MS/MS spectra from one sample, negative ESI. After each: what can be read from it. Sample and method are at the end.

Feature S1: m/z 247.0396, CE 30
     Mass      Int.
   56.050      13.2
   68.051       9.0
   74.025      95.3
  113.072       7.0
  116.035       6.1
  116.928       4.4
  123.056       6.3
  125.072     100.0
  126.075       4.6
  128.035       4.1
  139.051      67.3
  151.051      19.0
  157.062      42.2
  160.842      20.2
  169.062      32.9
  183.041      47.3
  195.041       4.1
Ion C8H11N2O5S-, likely [M-H]- of C8H12N2O5S; structure open. (p = 0.93).
Candidates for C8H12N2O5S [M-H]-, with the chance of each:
O=C(O)CNC(=O)C1CSCC(C(=O)O)N1 (in silico): 0.11
O=C(O)CN(CC(=O)O)C(=O)C1CSCN1: 0.08
something else: 0.81
Peak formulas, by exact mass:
56.050 C3H6N-
68.051 C4H6N-
74.025 C2H4NO2-
113.072 C5H9N2O-
116.035 C4H6NO3-
123.056 C6H7N2O-
125.072 C6H9N2O-
128.035 C5H6NO3-
139.051 C6H7N2O2-
151.051 C7H7N2O2- (loss of CH4O3S)
157.062 C6H9N2O3- (loss of C2H2O2S)
169.062 C7H9N2O3- (loss of CH2O2S)
183.041 C7H7N2O4- (loss of CH4OS)
195.041 C8H7N2O4- (loss of H4OS)

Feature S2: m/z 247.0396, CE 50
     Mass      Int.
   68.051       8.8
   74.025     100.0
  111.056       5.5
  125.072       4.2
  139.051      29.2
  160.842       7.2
Ion C8H11N2O5S-, likely [M-H]- of C8H12N2O5S; structure open. (p = 0.94).
Peak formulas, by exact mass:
68.051 C4H6N-
74.025 C2H4NO2-
111.056 C5H7N2O-
125.072 C6H9N2O-
139.051 C6H7N2O2-

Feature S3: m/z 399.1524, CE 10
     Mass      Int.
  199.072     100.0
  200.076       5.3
Ion formula C16H23N4O8-; adduct and structure open. (p = 0.96).
Peak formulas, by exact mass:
199.072 C8H11N2O4-

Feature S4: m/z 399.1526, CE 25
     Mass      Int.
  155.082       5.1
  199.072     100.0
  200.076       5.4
Ion formula C16H23N4O8-; adduct and structure open. (p = 0.96).
Peak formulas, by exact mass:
155.082 C7H11N2O2-
199.072 C8H11N2O4-

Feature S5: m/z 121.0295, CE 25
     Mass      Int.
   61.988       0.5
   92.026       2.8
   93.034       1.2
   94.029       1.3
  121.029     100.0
Ion formula C7H5O2-; adduct and structure open. Likely class: Organooxygen compounds. (p = 1.00).
Peak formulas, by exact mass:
92.026 C6H4O-•
93.034 C6H5O- (loss of CO)
121.029 precursor

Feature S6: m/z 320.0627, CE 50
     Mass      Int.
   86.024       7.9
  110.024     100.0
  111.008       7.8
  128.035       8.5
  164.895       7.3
Ion C11H14NO10-, likely [M-H]- of C11H15NO10; structure open. (p = 0.94).
Candidates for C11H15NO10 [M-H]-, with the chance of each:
O=C(O)CCC(NC(=O)CC(O)(CC(=O)O)C(=O)O)C(=O)O: 0.47
O=C(O)CCC(NC(=O)C(O)(CC(=O)O)CC(=O)O)C(=O)O: 0.30
something else: 0.23
Peak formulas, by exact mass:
86.024 C3H4NO2-
110.024 C5H4NO2-
111.008 C5H3O3-
128.035 C5H6NO3-

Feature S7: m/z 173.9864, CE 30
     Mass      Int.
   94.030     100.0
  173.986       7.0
Ion C5H4NO4S-, likely [M-H]- of C5H5NO4S; structure open. (p = 0.92).
Peak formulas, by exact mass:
94.030 C5H4NO- (loss of SO3)
173.986 precursor

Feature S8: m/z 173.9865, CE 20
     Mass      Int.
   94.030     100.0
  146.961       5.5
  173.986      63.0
Ion C5H4NO4S-, likely [M-H]- of C5H5NO4S; structure open. (p = 0.92).
Peak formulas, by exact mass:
94.030 C5H4NO- (loss of SO3)
173.986 precursor

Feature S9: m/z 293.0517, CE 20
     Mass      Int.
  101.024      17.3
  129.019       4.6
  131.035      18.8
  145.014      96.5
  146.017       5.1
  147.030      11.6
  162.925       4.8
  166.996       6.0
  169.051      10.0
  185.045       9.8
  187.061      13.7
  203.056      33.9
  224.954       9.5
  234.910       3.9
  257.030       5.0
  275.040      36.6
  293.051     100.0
Tentative composition C10H13O10-. (p = 0.84).
Candidates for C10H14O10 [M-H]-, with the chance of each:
2,3,4,5,7,8,9,10-octahydroxy-6-oxodeca-7,9-dienal, O=CC(O)C(O)C(O)C(O)C(=O)C(O)=C(O)C(O)=CO: 0.08
O=CC(O)C(O)C(O)C(O)C(O)C(=CC(=O)O)C(=O)O: 0.06
something else: 0.86
Peak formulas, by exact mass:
101.024 C4H5O3-
129.019 C5H5O4-
131.035 C5H7O4-
145.014 C5H5O5-
147.030 C5H7O5-
169.051 C8H9O4-
185.045 C8H9O5-
187.061 C8H11O5-
203.056 C8H11O6- (loss of C2H2O4)
257.030 C10H9O8- (loss of 2 H2O)
275.040 C10H11O9- (loss of H2O)
293.051 precursor

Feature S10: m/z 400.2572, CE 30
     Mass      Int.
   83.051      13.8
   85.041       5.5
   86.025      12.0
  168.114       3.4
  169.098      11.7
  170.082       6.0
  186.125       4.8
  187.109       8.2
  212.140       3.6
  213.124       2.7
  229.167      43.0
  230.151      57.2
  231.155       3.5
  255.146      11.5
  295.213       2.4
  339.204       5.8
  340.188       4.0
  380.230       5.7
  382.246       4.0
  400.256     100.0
Ion formula C18H34N5O5-; adduct and structure open. (p = 0.94).
Peak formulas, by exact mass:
83.051 C5H7O-
85.041 C3H5N2O-
86.025 C3H4NO2-
168.114 C8H14N3O-
169.098 C8H13N2O2-
170.082 C8H12NO3-
186.125 C8H16N3O2-
187.109 C8H15N2O3-
212.140 C10H18N3O2-
213.124 C10H17N2O3-
229.167 C10H21N4O2-
230.151 C10H20N3O3-
255.146 C11H19N4O3-
295.213 C15H27N4O2-
339.204 C16H27N4O4- (loss of C2H7NO)
340.188 C16H26N3O5- (loss of C2H8N2)
382.246 C18H32N5O4- (loss of H2O)
400.256 precursor

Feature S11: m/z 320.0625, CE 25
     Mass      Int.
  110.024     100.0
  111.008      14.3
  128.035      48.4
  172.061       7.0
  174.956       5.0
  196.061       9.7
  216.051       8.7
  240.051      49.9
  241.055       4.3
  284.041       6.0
Ion C11H14NO10-, likely [M-H]- of C11H15NO10; structure open. Likely class: Carboxylic acids and derivatives. (p = 0.99).
Candidates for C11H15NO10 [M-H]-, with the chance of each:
O=C(O)CCC(NC(=O)CC(O)(CC(=O)O)C(=O)O)C(=O)O: 0.47
O=C(O)CCC(NC(=O)C(O)(CC(=O)O)CC(=O)O)C(=O)O: 0.30
something else: 0.23
Peak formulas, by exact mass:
110.024 C5H4NO2-
111.008 C5H3O3-
128.035 C5H6NO3-
172.061 C7H10NO4-
196.061 C9H10NO4-
216.051 C8H10NO6-
240.051 C10H10NO6- (loss of CH4O4)
284.041 C11H10NO8- (loss of 2 H2O)

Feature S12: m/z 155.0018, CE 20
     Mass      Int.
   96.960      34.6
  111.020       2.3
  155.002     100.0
Ion C3H7O5S-, likely [M-H]- of C3H8O5S; structure open. (p = 1.00).
Peak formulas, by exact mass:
96.960 HO4S- (loss of C3H6O)
155.002 precursor

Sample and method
Organism listed for the study: Homo sapiens
Study: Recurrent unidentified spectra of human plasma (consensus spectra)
